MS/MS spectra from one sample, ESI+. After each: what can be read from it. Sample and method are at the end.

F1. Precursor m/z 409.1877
>70%: 188.071 [C11H10NO2+] | 30-70%: 146.060 [C9H8NO+] | 10-30%: 189.076, 205.098 [C11H13N2O2+] | <10%: 84.081 [C5H10N+], 118.064, 129.103 [C6H13N2O+], 136.073 [C3H10N3O3+], 143.080, 145.061 [C5H9N2O3+], 159.090, 223.075, 245.110, 368.223
Annotation: Ion formula C22H25N4O4+; adduct and structure open. It comes off at 122 s.
Candidates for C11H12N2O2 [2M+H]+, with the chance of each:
  Tryptophan, NC(Cc1c[nH]c2ccccc12)C(=O)O 0.30
  none of these 0.70

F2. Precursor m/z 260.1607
>70%: 86.097 [C5H12N+] | 30-70%: 84.044 [C4H6NO+] | 10-30%: 83.061 [C4H7N2+], 84.082 [C5H10N+], 110.072 [C5H8N3+], 129.070 [C10H9+], 129.106, 132.101, 143.118 [C7H15N2O+] | <10%: 75.054, 100.019, 100.072, 147.075, 159.126, 160.080, 167.092, 197.130 [C10H17N2O2+ (loss of CH5NO2)], 207.100
Annotation: Ion C11H22N3O4+, likely [M+H]+ of C11H21N3O4; structure open. It comes off at 72 s.
Candidates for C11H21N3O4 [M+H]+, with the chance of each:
  Gly-Ile-Ala, CCC(C)C(NC(=O)CN)C(=O)NC(C)C(=O)O 0.09
  Gly-Ala-Ile, CCC(C)C(NC(=O)C(C)NC(=O)CN)C(=O)O 0.06
  Ala-Gly-Ile, CCC(C)C(NC(=O)CNC(=O)C(C)N)C(=O)O 0.04
  Gly-Leu-Ala, CC(C)CC(NC(=O)CN)C(=O)NC(C)C(=O)O 0.03
  none of these 0.78

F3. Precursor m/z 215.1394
>70%: 116.071 [C5H10NO2+ (loss of C5H9NO)], 125.071 [C6H9N2O+ (loss of C4H10O2)] | 10-30%: 99.093 [C5H11N2+], 117.074 | <10%: 84.045 [C4H6NO+], 85.041, 110.072, 118.082, 126.074, 195.078
Annotation: Ion C10H19N2O3+, likely [M+H]+ of C10H18N2O3; structure open. It comes off at 59 s.
Candidates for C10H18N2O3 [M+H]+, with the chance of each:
  Valylproline, CC(C)C(N)C(=O)N1CCCC1C(=O)O 0.24
  none of these 0.76

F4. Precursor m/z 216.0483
>70%: 216.048 [precursor] | 30-70%: 201.025 [C11H7NOS+•] | 10-30%: 128.062 [C10H8+•], 171.026 [C11H7S+ (loss of CH3NO)], 198.037 [C12H8NS+ (loss of H2O)] | <10%: 129.070 [C10H9+ (loss of C2HNOS)], 145.064 [C10H9O+ (loss of C2HNS)], 146.018, 154.063, 155.070, 161.043 [C10H9S+ (loss of C2HNO)], 173.030, 188.055, 189.037 [C11H9OS+ (loss of HCN)], 202.028
Annotation: Ion C12H10NOS+, likely [M+H]+ of C12H9NOS; structure open. It comes off at 262 s.

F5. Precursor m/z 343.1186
>70%: 313.073 [C17H13O6+ (loss of C2H6)] | 30-70%: 285.082, 343.121 [precursor] | 10-30%: 139.010, 152.054, 225.035, 232.907, 282.088 [C17H14O4+•], 282.321, 299.093 [C17H15O5+ (loss of C2H4O)], 304.764, 309.083, 314.079, 315.077, 327.014, 327.086 [C18H15O6+ (loss of CH4)] | <10%: 281.093, 300.093
Annotation: Ion C19H19O6+, likely [M+H]+ of C19H18O6; structure open. Likely class: Flavonoids. It comes off at 299 s.
Candidates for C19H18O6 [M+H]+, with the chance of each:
  Scutellarein tetramethyl ether, COc1ccc(-c2cc(=O)c3c(OC)c(OC)c(OC)cc3o2)cc1 0.11
  zapotin, COc1cccc(OC)c1-c1cc(=O)c2c(OC)c(OC)ccc2o1 0.04
  none of these 0.85

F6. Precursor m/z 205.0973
>70%: 118.065 [C8H8N+ (loss of C3H5NO2)], 146.061 [C9H8NO+ (loss of C2H5NO)] | 30-70%: 143.073 [C10H9N+•], 144.081 [C10H10N+ (loss of CH3NO2)] | 10-30%: 91.055 [C7H7+], 117.057 [C8H7N+•], 119.068, 130.066 [C9H8N+ indolylmethyl (quinolinium)], 132.081 [C9H10N+ (loss of C2H3NO2)], 142.065 [C10H8N+ (loss of CH5NO2)], 159.091 [C10H11N2+ tryptophan immonium], 170.061 [C11H8NO+ (loss of H2O + NH3)], 188.071 [C11H10NO2+ (loss of NH3)] | <10%: 115.055 [C9H7+ (loss of C2H6N2O2)], 145.085, 147.062, 189.072
Annotation: [M+H]+, C11H12N2O2, NC(Cc1c[nH]c2ccccc12)C(=O)O, Tryptophan [level 2]. It comes off at 118 s.

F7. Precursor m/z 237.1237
>70%: 120.081 [C8H10N+] | 10-30%: 84.081 [C5H10N+], 103.054 [C8H7+], 121.081, 166.086 [C9H12NO2+ (loss of C3H5NO)], 185.078 | <10%: 96.042, 123.085, 123.115, 126.090, 148.076 [C9H10NO+ (loss of C3H7NO2)], 149.073, 176.030, 183.911, 189.028, 189.112, 201.921, 204.040
Annotation: Ion C12H17N2O3+, likely [M+H]+ of C12H16N2O3; structure open. Likely class: Carboxylic acids and derivatives. It comes off at 117 s.
Candidates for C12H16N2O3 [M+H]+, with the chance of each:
  beta-Ala-Phe, NCCC(=O)NC(Cc1ccccc1)C(=O)O 0.23
  Ala-phe, CC(N)C(=O)NC(Cc1ccccc1)C(=O)O 0.20
  none of these 0.57

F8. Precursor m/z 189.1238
>70%: 86.097 [C5H12N+] | 30-70%: 84.044 [C4H6NO+] | 10-30%: 102.056 [C4H8NO2+ (loss of C4H9NO)] | <10%: 84.080 [C5H10N+], 113.070, 130.050 [C5H8NO3+ (loss of C3H9N)], 132.103 [C6H14NO2+ (loss of C2H3NO)], 143.119 [C7H15N2O+ (loss of CH2O2)], 148.059
Annotation: Ion C8H17N2O3+, likely [M+H]+ of C8H16N2O3; structure open. It comes off at 71 s.
Candidates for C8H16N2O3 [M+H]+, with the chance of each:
  Gly-Leu, CC(C)CC(NC(=O)CN)C(=O)O 0.33
  Gly-Ile, CCC(C)C(NC(=O)CN)C(=O)O 0.10
  none of these 0.57

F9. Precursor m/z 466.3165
>70%: 337.253 [C24H33O+], 412.285 [C26H38NO3+ (loss of 3 H2O)] | 30-70%: 209.133 [C16H17+], 213.165 [C16H21+], 227.144 [C16H19O+], 319.241 [C24H31+], 338.257 | 10-30%: 76.039 [C2H6NO2+], 157.101 [C12H13+], 158.083, 159.117 [C12H15+], 185.132 [C14H17+], 199.147, 211.150, 225.164 [C17H21+], 227.178, 320.244, 413.287
Annotation: [M+H]+ of glycocholic acid (C26H43NO6); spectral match. CC(CCC(=O)NCC(=O)O)C1CCC2C3C(O)CC4CC(O)CCC4(C)C3CC(O)C12C. It comes off at 255 s.

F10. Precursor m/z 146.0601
>70%: 91.054 [C7H7+ (loss of C2HNO)], 118.065 [C8H8N+ (loss of CO)] | 30-70%: 144.080 | 10-30%: 90.045, 92.058, 101.000, 115.051, 116.058, 117.058 [C8H7N+•], 143.075 | <10%: 84.084, 97.881, 104.051 [C7H6N+ (loss of C2H2O)], 112.947, 117.160, 122.020, 142.986
Annotation: Ion formula C9H8NO+; adduct and structure open. Likely class: Indoles and derivatives. May be an in-source fragment. It comes off at 119 s.

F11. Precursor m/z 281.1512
>70%: 136.076 [C8H10NO+] | 10-30%: 91.054 [C7H7+], 119.048 [C8H7O+] | <10%: 84.080 [C5H10N+], 98.062, 120.082 [C8H10N+]
Annotation: Level 3: C14H20N2O4 | [M+H]+ | Tyrosyl-Valine or isomer | CC(C)C(NC(=O)C(N)Cc1ccc(O)cc1)C(=O)O. It comes off at 89 s.

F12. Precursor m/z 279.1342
>70%: 136.076 [C8H10NO+] | 10-30%: 91.054 [C7H7+], 116.071 [C5H10NO2+], 119.049 [C8H7O+], 137.077 | <10%: 110.074
Annotation: [M+H]+ of C14H18N2O4. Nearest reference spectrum tyrosyl-proline, NC(Cc1ccc(O)cc1)C(=O)N1CCCC1C(=O)O; the fit is partial, so an isomer is as likely. It comes off at 97 s.

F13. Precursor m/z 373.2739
>70%: 355.264 [C24H35O2+ (loss of H2O)] | 30-70%: 145.101 [C11H13+], 199.149 [C15H19+], 239.180 [C18H23+], 356.271 [C24H36O2+•] | 10-30%: 105.068, 119.088, 157.100, 159.118 [C12H15+], 173.130, 187.142, 197.136, 211.146, 213.162, 245.155 [C16H21O2+], 254.203 [C19H26+•], 261.191, 273.185 [C18H25O2+]
Annotation: Ion formula C24H37O3+; adduct and structure open. Likely class: Steroids and steroid derivatives. It comes off at 289 s.

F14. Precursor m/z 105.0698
>70%: 77.038 [C6H5+ (loss of C2H4)] | 10-30%: 78.042, 103.055, 105.069 | <10%: 79.053, 95.047
Annotation: Ion formula C8H9+; adduct and structure open. It comes off at 81 s.

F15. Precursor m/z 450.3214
>70%: 321.259 [C24H33+], 414.300 [C26H40NO3+ (loss of 2 H2O)] | 30-70%: 147.116 [C11H15+], 158.082 [C7H12NO3+], 161.132 [C12H17+], 211.146, 229.160 [C16H21O+], 339.268 [C24H35O+], 340.271, 415.305 | 10-30%: 76.038, 95.086 [C7H11+], 107.085 [C8H11+], 135.119, 145.102 [C11H13+], 173.134 [C13H17+], 187.150, 201.162
Annotation: [M+H]+ of C26H43NO5: Glycoursodeoxycholic acid, CC(CCC(=O)NCC(=O)O)C1CCC2C3C(O)CC4CC(O)CCC4(C)C3CCC12C, or an isomer much like it. It comes off at 305 s.
Candidates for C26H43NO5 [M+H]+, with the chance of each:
  Glycoursodeoxycholic acid, CC(CCC(=O)NCC(=O)O)C1CCC2C3C(O)CC4CC(O)CCC4(C)C3CCC12C 0.35
  glycodeoxycholic acid, CC(CCC(=O)NCC(=O)O)C1CCC2C3CCC4CC(O)CCC4(C)C3CC(O)C12C 0.10
  Glycohyodeoxycholic acid, CC(CCC(=O)NCC(=O)O)C1CCC2C3CC(O)C4CC(O)CCC4(C)C3CCC12C 0.05
  none of these 0.50

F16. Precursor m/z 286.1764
>70%: 116.071 [C5H10NO2+] | 10-30%: 143.118 [C7H15N2O+], 187.109 [C8H15N2O3+ (loss of C5H9NO)] | <10%: 117.074
Annotation: Ion C13H24N3O4+, likely [M+H]+ of C13H23N3O4; structure open. It comes off at 69 s.
Candidates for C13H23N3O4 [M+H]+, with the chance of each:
  Gly-Leu-Pro, CC(C)CC(NC(=O)CN)C(=O)N1CCCC1C(=O)O 0.14
  Ala-Val-Pro, CC(N)C(=O)NC(C(=O)N1CCCC1C(=O)O)C(C)C 0.09
  Gly-Ile-Pro, CCC(C)C(NC(=O)CN)C(=O)N1CCCC1C(=O)O 0.06
  CC(C)CC(N)C(=O)NCC(=O)N1CCCC1C(=O)O 0.06
  Val-Ala-Pro, CC(NC(=O)C(N)C(C)C)C(=O)N1CCCC1C(=O)O 0.03
  none of these 0.62

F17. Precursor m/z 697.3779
>70%: 201.122 | 30-70%: 86.098, 136.074, 229.119 [C11H13N6+], 229.154, 469.255 | 10-30%: 120.083 [C5H11FNO+], 137.083, 166.086, 183.114 [C9H15N2O2+], 202.127, 228.133, 230.121, 245.099 [C15H14FO2+], 426.202, 456.251, 470.261, 582.336
Annotation: C39H47F2N8O2+ fits the precursor and fragments; [M+H]+ of C39H46F2N8O2. Structure not assigned. It comes off at 199 s.

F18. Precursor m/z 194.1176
>70%: 135.045 [C8H7O2+ (loss of C3H9N)] | 30-70%: 107.050 [C7H7O+ (loss of C4H9NO)] | 10-30%: 98.060 [C5H8NO+ (loss of C6H8O)] | <10%: 84.084, 136.047, 194.116 [precursor]
Annotation: Ion formula C11H16NO2+; adduct and structure open. It comes off at 134 s.
Candidates, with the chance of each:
  (4-carboxyphenyl)methyl-trimethylazanium, C[N+](C)(C)Cc1ccc(C(=O)O)cc1 as [M]+ 0.14
  2-phenyl-2-(trimethylazaniumyl)acetate, C[N+](C)(C)C(C(=O)[O-])c1ccccc1 as [M+H]+ 0.03
  C[N+](C)(C)CC(=O)c1ccc(O)cc1 as [M]+ (in silico) 0.03
  none of these 0.80

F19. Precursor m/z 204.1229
>70%: 98.097 [C6H12N+], 158.116 | 10-30%: 84.080 [C5H10N+], 90.055 [C3H8NO2+], 159.118 | <10%: 79.055 [C6H7+], 83.064, 84.043, 99.099, 110.072, 116.072, 119.052, 128.953, 129.069, 132.022, 154.027, 169.036, 200.139
Annotation: Ion formula C9H18NO4+; adduct and structure open. Likely class: Carboxylic acids and derivatives. It comes off at 62 s.

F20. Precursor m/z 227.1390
>70%: 86.060 [C4H8NO+], 227.139 [precursor] | 30-70%: 86.096 [C5H12N+], 114.055 [C5H8NO2+], 114.092 [C6H12NO+], 199.144 [C10H19N2O2+ (loss of CO)], 212.039 | 10-30%: 80.050 [C5H6N+], 87.064, 96.045, 124.113 [C8H14N+], 136.113 [C9H14N+ (loss of C2H5NO3)], 153.137, 170.068, 181.135 [C10H17N2O+ (loss of CH2O2)], 183.092 | <10%: 125.071, 182.118 [C10H16NO2+ (loss of CH3NO)]
Annotation: Level 3: C11H18N2O3 | [M+H]+ | cyclo(L-Leu-L-4-Hyp) or isomer | CC(C)CC1NC(=O)C2CC(O)CN2C1=O. It comes off at 149 s.

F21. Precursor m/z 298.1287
>70%: 120.081 [C8H10N+], 136.063, 234.112 [C13H16NO3+ (loss of CH2O2 + H2O)] | 30-70%: 132.082 [C9H10N+], 262.108 [C14H16NO4+ (loss of 2 H2O)] | 10-30%: 91.055 [C7H7+], 105.071 [C8H9+], 119.073 [C8H9N+•], 131.057, 134.097 [C9H12N+], 137.061, 156.080 [C11H10N+], 158.098, 216.103 [C13H14NO2+ (loss of CH6O4)], 235.116, 250.106, 252.127, 280.121
Annotation: Ion C14H20NO6+, likely [M+H]+ of C14H19NO6; structure open. It comes off at 75 s.
Candidates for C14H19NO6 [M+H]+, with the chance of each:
  O=C(O)C(Cc1ccccc1)NCC(=O)C(O)C(O)CO 0.22
  O=C(O)C(Cc1ccccc1)NCC1(O)OCC(O)C1O 0.10
  O=CC(NC(Cc1ccccc1)C(=O)O)C(O)C(O)CO (in silico) 0.03
  none of these 0.65

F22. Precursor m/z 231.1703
>70%: 86.097 [C5H12N+], 116.070 [C5H10NO2+] | 10-30%: 84.081 [C5H10N+], 132.102 [C6H14NO2+ (loss of C5H9NO)] | <10%: 110.071, 117.075, 129.097
Annotation: Ion C11H23N2O3+, likely [M+H]+ of C11H22N2O3; structure open. It comes off at 137 s.

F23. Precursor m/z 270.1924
>70%: 183.150 [C10H19N2O+ (loss of C2H5N3O)], 211.144 | 30-70%: 86.096 [C5H12N+], 98.061, 166.124 [C10H16NO+], 270.189 | 10-30%: 95.061 [C5H7N2+], 110.071 [C5H8N3+], 115.093, 116.072, 120.080 [C8H10N+], 138.127 [C9H16N+], 184.150, 212.147 | <10%: 98.085, 129.101, 130.053, 183.108
Annotation: Ion C12H24N5O2+, likely [M+H]+ of C12H23N5O2; structure open. It comes off at 100 s.
Candidates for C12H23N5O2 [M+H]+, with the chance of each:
  cyclo(L-Leu-Arg), CC(C)CC1NC(=O)C(CCCNC(=N)N)NC1=O 0.49
  CCC(C)C1NC(=O)C(CCCNC(=N)N)NC1=O (in silico) 0.08
  none of these 0.43

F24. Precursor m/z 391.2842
>70%: 355.263 [C24H35O2+ (loss of 2 H2O)] | 30-70%: 213.164 [C16H21+] | 10-30%: 93.070 [C7H9+], 105.071 [C8H9+], 107.086 [C8H11+], 119.087, 133.101 [C10H13+], 145.101 [C11H13+], 147.118, 159.117 [C12H15+], 161.132, 185.132 [C14H17+], 199.148 [C15H19+], 241.194, 356.270 | <10%: 95.085 [C7H11+], 247.169 [C16H23O2+], 337.253 [C24H33O+ (loss of 3 H2O)]
Annotation: Ion formula C24H39O4+; adduct and structure open. It comes off at 291 s.

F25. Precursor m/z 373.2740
>70%: 355.264 [C24H35O2+ (loss of H2O)] | 30-70%: 95.089, 227.181 [C17H23+], 356.270 [C24H36O2+•] | 10-30%: 107.086 [C8H11+], 109.104, 121.101 [C9H13+], 123.082 [C8H11O+], 133.103, 135.116, 145.102 [C11H13+], 147.119, 157.102 [C12H13+], 159.119, 171.116, 173.132 [C13H17+], 247.170 [C16H23O2+], 261.189
Annotation: Ion formula C24H37O3+; adduct and structure open. It comes off at 338 s.

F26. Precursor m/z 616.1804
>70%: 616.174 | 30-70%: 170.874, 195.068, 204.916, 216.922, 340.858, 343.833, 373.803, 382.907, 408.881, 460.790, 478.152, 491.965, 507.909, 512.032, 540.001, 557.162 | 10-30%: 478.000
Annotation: Not annotated. It comes off at 312 s.

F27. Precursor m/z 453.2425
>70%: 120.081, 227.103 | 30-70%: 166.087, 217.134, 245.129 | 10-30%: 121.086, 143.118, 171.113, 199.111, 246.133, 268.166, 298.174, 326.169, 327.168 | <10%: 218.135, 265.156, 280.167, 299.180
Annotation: No annotation. It comes off at 192 s.

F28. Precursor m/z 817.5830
>70%: 355.264 [C24H35O2+] | 30-70%: 373.275 [C24H37O3+] | 10-30%: 356.268, 374.277 | <10%: 337.253 [C24H33O+]
Annotation: Ion formula C48H81O10+; adduct and structure open. It comes off at 291 s.
Candidates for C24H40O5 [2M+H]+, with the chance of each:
  cholic acid, CC(CCC(=O)O)C1CCC2C3C(O)CC4CC(O)CCC4(C)C3CC(O)C12C 0.30
  none of these 0.70

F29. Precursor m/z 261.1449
>70%: 84.045 [C4H6NO+] | 30-70%: 86.096 [C5H12N+], 132.102 [C6H14NO2+] | 10-30%: 84.081 [C5H10N+], 102.055 [C4H8NO2+], 110.068, 152.071 [C8H10NO2+], 197.130 [C10H17N2O2+ (loss of CH2O2 + H2O)] | <10%: 85.027, 91.053, 103.056, 119.049 [C8H7O+], 123.042, 143.118 [C7H15N2O+], 156.078, 167.079, 217.125, 245.089
Annotation: Ion formula C11H21N2O5+; adduct and structure open. It comes off at 83 s.

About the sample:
Source given for the study: multiple bacteria species
Acquired on: maXis
Time: 72 h anaerobic incubation
Medium: fecal culture medium with bile salts
Material: bacterial culture
Method: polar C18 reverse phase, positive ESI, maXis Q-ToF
Extract: methanol
Strain: Porphyromonas sp. KLE1280
Title: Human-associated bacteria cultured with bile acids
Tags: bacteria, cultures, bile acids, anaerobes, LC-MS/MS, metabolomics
